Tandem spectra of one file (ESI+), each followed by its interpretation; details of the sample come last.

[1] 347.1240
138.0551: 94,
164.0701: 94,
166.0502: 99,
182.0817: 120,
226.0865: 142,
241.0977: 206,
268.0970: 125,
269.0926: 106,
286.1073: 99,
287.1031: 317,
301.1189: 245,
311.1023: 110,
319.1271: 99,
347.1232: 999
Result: Ion C17H19N2O6+, likely [M+H]+ of C17H18N2O6; structure open. It comes off at 251 s.
Annotated peaks: 347.1232 C17H19N2O6+ precursor; 311.1023 C17H15N2O4+ (2 H2O lost); 301.1189 C16H17N2O4+ (CH2O2 lost); 287.1031 C15H15N2O4+ (C2H4O2 lost); 286.1073 C16H16NO4+ (CH3NO2 lost); 269.0926 C15H13N2O3+ (C2H6O3 lost); 268.0970 C16H14NO3+ (CH5NO3 lost); 241.0977 C14H13N2O2+; 226.0865 C14H12NO2+; 182.0817 C9H12NO3+; 166.0502 C8H8NO3+; 164.0701 C9H10NO2+; 138.0551 C7H8NO2+

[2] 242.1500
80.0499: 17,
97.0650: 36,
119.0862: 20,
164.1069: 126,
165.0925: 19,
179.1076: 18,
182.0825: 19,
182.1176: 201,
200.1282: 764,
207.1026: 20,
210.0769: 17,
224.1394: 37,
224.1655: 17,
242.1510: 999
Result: Ion C11H20N3O3+, likely [M+H]+ of C11H19N3O3; structure open. It comes off at 161 s.
Structure candidates for C11H19N3O3 [M+H]+, most likely first: CC1(O)CC2CNC(=N)NC2(C)C(=O)CC1O: 11%; CC12CC3CNC(=N)NC3(C)C(O)(CC1O)O2: 9%; none of these: 80%
Annotated peaks: 242.1510 C11H20N3O3+ precursor; 224.1394 C11H18N3O2+ (H2O lost); 200.1282 C10H18NO3+ (CH2N2 lost); 182.1176 C10H16NO2+ (CH4N2O lost); 164.1069 C10H14NO+ (CH6N2O2 lost); 97.0650 C6H9O+

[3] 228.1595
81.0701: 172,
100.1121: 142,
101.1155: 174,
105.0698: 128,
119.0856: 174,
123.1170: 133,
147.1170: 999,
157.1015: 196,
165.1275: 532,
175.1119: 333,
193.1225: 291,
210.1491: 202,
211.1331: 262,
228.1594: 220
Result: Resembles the [M+H]+ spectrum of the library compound (NC(CCCCCC(=O)O)CCCCC(=O)O, m/z 246.1700); the precursor differs by -H2O. That gives C12H22NO3+. Treat the relationship as a lead only. It comes off at 337 s.
Annotated peaks: 228.1594 C12H22NO3+ precursor; 211.1331 C12H19O3+ (NH3 lost); 193.1225 C12H17O2+ (H2O + NH3 lost); 175.1119 C12H15O+ (2 H2O + NH3 lost); 165.1275 C11H17O+ (CH5NO2 lost); 157.1015 C12H13+ (H9NO3 lost); 147.1170 C11H15+ (CH7NO3 lost); 123.1170 C9H15+; 119.0856 C9H11+; 105.0698 C8H9+; 81.0701 C6H9+

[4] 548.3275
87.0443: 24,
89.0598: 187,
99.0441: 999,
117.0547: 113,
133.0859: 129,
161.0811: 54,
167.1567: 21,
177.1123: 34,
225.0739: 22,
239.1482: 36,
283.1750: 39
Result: Ion C23H50NO13+, likely [M+NH4]+ of C23H46O13; structure open. It comes off at 278 s.
Structure candidates for C23H46O13 [M+NH4]+, most likely first: O=C(O)CCOCCOCCOCCOCCOCCOCCOCCOCCOCCOCCO: 13%; O=C(CCOCCOCCOCCOCCOCCOCCOCCOCCOCCO)OCCO (in silico): 8%; none of these: 79%
Annotated peaks: 161.0811 C7H13O4+; 133.0859 C6H13O3+; 117.0547 C5H9O3+; 99.0441 C5H7O2+; 89.0598 C4H9O2+

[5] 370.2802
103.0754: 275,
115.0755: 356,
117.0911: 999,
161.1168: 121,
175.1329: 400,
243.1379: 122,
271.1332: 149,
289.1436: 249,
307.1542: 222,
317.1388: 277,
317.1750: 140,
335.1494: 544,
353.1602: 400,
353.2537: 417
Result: Ion C17H40NO7+, likely [M+NH4]+ of C17H36O7; structure open. It comes off at 346 s.
Annotated peaks: 353.2537 C17H37O7+ (NH3 lost); 175.1329 C9H19O3+; 161.1168 C8H17O3+; 117.0911 C6H13O2+; 115.0755 C6H11O2+; 103.0754 C5H11O2+

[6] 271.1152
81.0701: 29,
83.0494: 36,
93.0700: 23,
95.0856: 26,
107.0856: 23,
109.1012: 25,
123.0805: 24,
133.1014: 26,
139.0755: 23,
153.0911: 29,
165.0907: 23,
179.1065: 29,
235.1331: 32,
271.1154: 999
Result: Ion C11H20NaO6+, likely [M+Na]+ of C11H20O6; structure open. This ion alone may not settle the call. It comes off at 295 s.
Annotated peaks: 271.1154 C11H20NaO6+ precursor; 179.1065 C11H15O2+ (H5NaO4 lost); 165.0907 C10H13O2+; 153.0911 C9H13O2+; 139.0755 C8H11O2+; 133.1014 C10H13+; 123.0805 C8H11O+; 109.1012 C8H13+; 107.0856 C8H11+; 95.0856 C7H11+; 93.0700 C7H9+; 83.0494 C5H7O+; 81.0701 C6H9+

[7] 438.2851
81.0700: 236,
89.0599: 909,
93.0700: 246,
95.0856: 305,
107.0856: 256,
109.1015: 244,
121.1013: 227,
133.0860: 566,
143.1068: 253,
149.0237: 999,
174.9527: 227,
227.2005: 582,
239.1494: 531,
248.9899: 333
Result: Ion C24H40NO6+, likely [M+NH4]+ of C24H36O6; structure open. It comes off at 641 s.
Annotated peaks: 239.1494 C10H23O6+; 227.2005 C14H27O2+; 149.0237 C8H5O3+; 143.1068 C8H15O2+; 121.1013 C9H13+; 109.1015 C8H13+; 107.0856 C8H11+; 95.0856 C7H11+; 93.0700 C7H9+; 81.0700 C6H9+

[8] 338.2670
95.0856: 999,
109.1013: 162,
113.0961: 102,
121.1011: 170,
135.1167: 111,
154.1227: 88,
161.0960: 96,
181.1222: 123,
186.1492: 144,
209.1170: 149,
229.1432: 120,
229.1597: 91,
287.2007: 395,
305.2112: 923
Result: The ion is C18H37NNaO3+. This ion alone may not settle the call. It comes off at 571 s.
Annotated peaks: 186.1492 C10H20NO2+; 181.1222 C11H17O2+; 154.1227 C9H16NO+; 135.1167 C10H15+; 121.1011 C9H13+; 113.0961 C7H13O+; 109.1013 C8H13+; 95.0856 C7H11+

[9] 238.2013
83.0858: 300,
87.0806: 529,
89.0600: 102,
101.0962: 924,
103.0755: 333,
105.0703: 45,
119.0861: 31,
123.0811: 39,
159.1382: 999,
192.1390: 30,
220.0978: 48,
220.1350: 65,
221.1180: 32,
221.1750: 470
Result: Ion C11H28NO4+, likely [M+NH4]+ of C11H24O4; structure open. Likely class: Organooxygen compounds. It comes off at 376 s.
Annotated peaks: 221.1750 C11H25O4+ (NH3 lost); 159.1382 C9H19O2+ (C2H9NO2 lost); 105.0703 C8H9+; 103.0755 C5H11O2+; 101.0962 C6H13O+; 89.0600 C4H9O2+; 87.0806 C5H11O+; 83.0858 C6H11+

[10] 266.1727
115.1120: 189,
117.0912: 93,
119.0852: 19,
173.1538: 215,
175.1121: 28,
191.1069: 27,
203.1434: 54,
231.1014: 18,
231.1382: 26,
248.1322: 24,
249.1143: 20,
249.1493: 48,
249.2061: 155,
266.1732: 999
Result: Ion C13H25NNaO3+, likely [M+Na]+ of C13H25NO3; structure open. Likely class: Fatty Acyls. This ion alone may not settle the call. It comes off at 504 s.
Annotated peaks: 266.1732 C13H25NNaO3+ precursor; 175.1121 C12H15O+ (CH10NNaO2 lost); 173.1538 C10H21O2+ (C3H4NNaO lost); 119.0852 C9H11+; 117.0912 C6H13O2+; 115.1120 C7H15O+

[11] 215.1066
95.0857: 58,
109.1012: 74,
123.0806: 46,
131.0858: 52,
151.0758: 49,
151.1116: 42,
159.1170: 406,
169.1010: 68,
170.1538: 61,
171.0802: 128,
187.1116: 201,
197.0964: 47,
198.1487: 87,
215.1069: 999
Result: The ion is C14H15O2+. It comes off at 461 s.
Annotated peaks: 215.1069 C14H15O2+ precursor; 197.0964 C14H13O+ (H2O lost); 187.1116 C13H15O+ (CO lost); 171.0802 C12H11O+ (C2H4O lost); 169.1010 C13H13+ (CH2O2 lost); 159.1170 C12H15+ (C2O2 lost); 151.0758 C9H11O2+ (C5H4 lost); 131.0858 C10H11+ (C4H4O2 lost); 123.0806 C8H11O+ (C6H4O lost); 95.0857 C7H11+

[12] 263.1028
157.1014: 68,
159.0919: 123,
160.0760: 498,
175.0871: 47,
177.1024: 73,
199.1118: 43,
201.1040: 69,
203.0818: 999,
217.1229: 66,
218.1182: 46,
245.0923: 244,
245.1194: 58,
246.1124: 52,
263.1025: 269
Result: Ion C13H15N2O4+, likely [M+H]+ of C13H14N2O4; structure open. It comes off at 239 s.
Structure candidates for C13H14N2O4 [M+H]+, most likely first: O=C(O)CC(=O)NCCc1c[nH]c2ccc(O)cc12 (in silico): 16%; none of these: 84%
Annotated peaks: 263.1025 C13H15N2O4+ precursor; 245.0923 C13H13N2O3+ (H2O lost); 203.0818 C11H11N2O2+ (C2H4O2 lost); 177.1024 C10H13N2O+ (C3H2O3 lost); 175.0871 C10H11N2O+ (C3H4O3 lost); 160.0760 C10H10NO+; 159.0919 C10H11N2+; 157.1014 C12H13+

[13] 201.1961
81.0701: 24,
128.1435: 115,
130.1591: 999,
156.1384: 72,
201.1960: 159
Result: Ion C11H25N2O+, likely [M+H]+ of C11H24N2O; structure open. It comes off at 539 s.
Annotated peaks: 201.1960 C11H25N2O+ precursor; 156.1384 C9H18NO+ (C2H7N lost); 130.1591 C8H20N+ (C3H5NO lost); 128.1435 C8H18N+ (C3H7NO lost)

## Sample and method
Source given for the study: environmental samples
MS platform: Q Exactive
Study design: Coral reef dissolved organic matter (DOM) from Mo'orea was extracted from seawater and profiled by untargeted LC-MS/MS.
Setting: coral reef, Mo'orea
Method: Q Exactive LC-MS/MS, PPL extract
Material: seawater DOM (PPL extract)
Dataset: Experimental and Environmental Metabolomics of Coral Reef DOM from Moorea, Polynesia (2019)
